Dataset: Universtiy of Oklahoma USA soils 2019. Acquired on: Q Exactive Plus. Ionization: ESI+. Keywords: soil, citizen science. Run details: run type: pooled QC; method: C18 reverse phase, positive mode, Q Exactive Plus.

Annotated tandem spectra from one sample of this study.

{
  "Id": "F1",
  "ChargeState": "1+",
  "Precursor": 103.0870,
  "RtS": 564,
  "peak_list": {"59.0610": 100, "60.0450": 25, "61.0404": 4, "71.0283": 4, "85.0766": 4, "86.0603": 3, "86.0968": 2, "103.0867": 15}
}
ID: Ion C4H11N2O+, likely [M+H]+ of C4H10N2O; structure open.
Chance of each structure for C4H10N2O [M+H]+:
2,5-dimethyl-1,3,4-oxadiazolidine, CC1NNC(C)O1 0.09
3,5-dimethyl-1,2,4-oxadiazolidine, CC1NOC(C)N1 0.03
not listed 0.88
Annotated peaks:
59.0610 = C2H7N2+ (loss of C2H4O)
60.0450 = C2H6NO+ (loss of C2H5N)
85.0766 = C4H9N2+ (loss of H2O)
103.0867 = precursor

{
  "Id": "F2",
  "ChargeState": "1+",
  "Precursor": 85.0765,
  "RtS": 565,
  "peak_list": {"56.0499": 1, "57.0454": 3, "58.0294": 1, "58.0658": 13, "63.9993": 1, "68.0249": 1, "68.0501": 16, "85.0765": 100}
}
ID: The ion is C4H9N2+.
Annotated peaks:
56.0499 = C3H6N+ (loss of CH3N)
57.0454 = C2H5N2+ (loss of C2H4)
58.0658 = C3H8N+ (loss of HCN)
68.0501 = C4H6N+ (loss of NH3)
85.0765 = precursor

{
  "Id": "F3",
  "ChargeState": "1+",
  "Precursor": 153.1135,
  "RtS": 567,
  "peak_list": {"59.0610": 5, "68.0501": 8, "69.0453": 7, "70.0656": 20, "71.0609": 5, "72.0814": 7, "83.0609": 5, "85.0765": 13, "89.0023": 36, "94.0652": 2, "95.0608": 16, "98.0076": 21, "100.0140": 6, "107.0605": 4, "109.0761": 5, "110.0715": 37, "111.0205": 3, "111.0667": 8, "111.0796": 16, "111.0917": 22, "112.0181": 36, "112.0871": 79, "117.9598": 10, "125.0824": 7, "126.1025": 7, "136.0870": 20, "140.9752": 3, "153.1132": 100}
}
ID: The ion is C7H13N4+.
Annotated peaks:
59.0610 = C2H7N2+ (loss of C5H6N2)
68.0501 = C4H6N+ (loss of C3H7N3)
69.0453 = C3H5N2+ (loss of C4H8N2)
70.0656 = C4H8N+ (loss of C3H5N3)
71.0609 = C3H7N2+ (loss of C4H6N2)
72.0814 = C4H10N+ (loss of C3H3N3)
83.0609 = C4H7N2+ (loss of C3H6N2)
85.0765 = C4H9N2+ (loss of C3H4N2)
95.0608 = C5H7N2+ (loss of C2H6N2)
107.0605 = C6H7N2+ (loss of CH6N2)
109.0761 = C6H9N2+ (loss of CH4N2)
110.0715 = C5H8N3+ (loss of C2H5N)
111.0667 = C4H7N4+ (loss of C3H6)
111.0917 = C6H11N2+ (loss of CH2N2)
112.0871 = C5H10N3+ (loss of C2H3N)
125.0824 = C5H9N4+ (loss of C2H4)
126.1025 = C6H12N3+ (loss of HCN)
136.0870 = C7H10N3+ (loss of NH3)
153.1132 = precursor

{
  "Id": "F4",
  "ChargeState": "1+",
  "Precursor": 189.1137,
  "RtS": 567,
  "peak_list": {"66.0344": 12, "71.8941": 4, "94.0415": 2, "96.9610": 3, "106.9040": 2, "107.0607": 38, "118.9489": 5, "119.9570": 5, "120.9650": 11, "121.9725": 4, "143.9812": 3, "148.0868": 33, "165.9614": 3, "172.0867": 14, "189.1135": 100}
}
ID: The ion is C10H13N4+.
Annotated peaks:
66.0344 = C4H4N+ (loss of C6H9N3)
107.0607 = C6H7N2+ (loss of C4H6N2)
148.0868 = C8H10N3+ (loss of C2H3N)
172.0867 = C10H10N3+ (loss of NH3)
189.1135 = precursor

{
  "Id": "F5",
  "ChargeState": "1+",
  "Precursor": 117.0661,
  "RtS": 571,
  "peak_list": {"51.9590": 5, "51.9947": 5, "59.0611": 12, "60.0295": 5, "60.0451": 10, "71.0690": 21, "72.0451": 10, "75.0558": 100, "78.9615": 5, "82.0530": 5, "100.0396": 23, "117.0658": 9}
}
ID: Ion C4H9N2O2+, likely [M+H]+ of C4H8N2O2; structure open.
Chance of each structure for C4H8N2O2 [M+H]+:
N-[(Z)-methoxyiminomethyl]acetamide, CON=CNC(C)=O 0.07
CC(=O)NNC(C)=O 0.07
methyl N'-acetylcarbamimidate, COC(N)=NC(C)=O 0.05
not listed 0.81
Annotated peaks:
59.0611 = C2H7N2+ (loss of C2H2O2)
60.0451 = C2H6NO+ (loss of C2H3NO)
72.0451 = C3H6NO+ (loss of CH3NO)
75.0558 = C2H7N2O+ (loss of C2H2O)
100.0396 = C4H6NO2+ (loss of NH3)
117.0658 = precursor

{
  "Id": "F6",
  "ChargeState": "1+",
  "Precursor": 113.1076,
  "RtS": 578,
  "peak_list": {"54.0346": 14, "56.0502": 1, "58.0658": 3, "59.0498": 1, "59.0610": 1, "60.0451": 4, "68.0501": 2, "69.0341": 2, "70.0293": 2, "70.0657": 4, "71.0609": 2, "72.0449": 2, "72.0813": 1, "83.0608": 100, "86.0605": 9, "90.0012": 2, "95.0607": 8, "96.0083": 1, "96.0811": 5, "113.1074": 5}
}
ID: The ion is C6H13N2+.
Annotated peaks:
54.0346 = C3H4N+ (loss of C3H9N)
70.0657 = C4H8N+ (loss of C2H5N)
83.0608 = C4H7N2+ (loss of C2H6)
96.0811 = C6H10N+ (loss of NH3)
113.1074 = precursor

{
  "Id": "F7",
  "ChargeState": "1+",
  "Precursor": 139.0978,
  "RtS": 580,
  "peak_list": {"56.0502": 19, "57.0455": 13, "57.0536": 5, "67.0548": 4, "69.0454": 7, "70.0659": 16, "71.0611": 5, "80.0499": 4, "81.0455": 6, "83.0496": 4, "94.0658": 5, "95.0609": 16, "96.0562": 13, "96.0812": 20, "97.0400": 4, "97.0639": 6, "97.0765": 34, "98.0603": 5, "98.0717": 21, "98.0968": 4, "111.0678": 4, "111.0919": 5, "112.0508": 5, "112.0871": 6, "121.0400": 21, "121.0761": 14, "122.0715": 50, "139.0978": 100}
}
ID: The ion is C6H11N4+.
Annotated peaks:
56.0502 = C3H6N+ (loss of C3H5N3)
57.0455 = C2H5N2+ (loss of C4H6N2)
69.0454 = C3H5N2+ (loss of C3H6N2)
70.0659 = C4H8N+ (loss of C2H3N3)
71.0611 = C3H7N2+ (loss of C3H4N2)
80.0499 = C5H6N+ (loss of CH5N3)
81.0455 = C4H5N2+ (loss of C2H6N2)
95.0609 = C5H7N2+ (loss of CH4N2)
96.0562 = C4H6N3+ (loss of C2H5N)
97.0765 = C5H9N2+ (loss of CH2N2)
98.0717 = C4H8N3+ (loss of C2H3N)
112.0871 = C5H10N3+ (loss of HCN)
122.0715 = C6H8N3+ (loss of NH3)
139.0978 = precursor

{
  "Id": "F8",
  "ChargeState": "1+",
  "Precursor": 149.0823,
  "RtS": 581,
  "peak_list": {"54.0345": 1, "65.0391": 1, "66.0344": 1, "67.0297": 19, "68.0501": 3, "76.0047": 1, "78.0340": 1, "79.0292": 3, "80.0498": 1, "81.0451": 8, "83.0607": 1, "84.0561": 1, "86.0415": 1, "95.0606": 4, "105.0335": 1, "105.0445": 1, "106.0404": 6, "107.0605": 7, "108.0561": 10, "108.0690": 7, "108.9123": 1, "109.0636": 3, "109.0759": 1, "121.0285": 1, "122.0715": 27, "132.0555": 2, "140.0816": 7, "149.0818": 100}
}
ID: The ion is C7H9N4+.
Annotated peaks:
54.0345 = C3H4N+ (loss of C4H5N3)
65.0391 = C5H5+ (loss of C2H4N4)
67.0297 = C3H3N2+ (loss of C4H6N2)
68.0501 = C4H6N+ (loss of C3H3N3)
79.0292 = C4H3N2+ (loss of C3H6N2)
80.0498 = C5H6N+ (loss of C2H3N3)
81.0451 = C4H5N2+ (loss of C3H4N2)
95.0606 = C5H7N2+ (loss of C2H2N2)
106.0404 = C5H4N3+ (loss of C2H5N)
107.0605 = C6H7N2+ (loss of CH2N2)
108.0561 = C5H6N3+ (loss of C2H3N)
108.0690 = C6H8N2+•
122.0715 = C6H8N3+ (loss of HCN)
132.0555 = C7H6N3+ (loss of NH3)
149.0818 = precursor
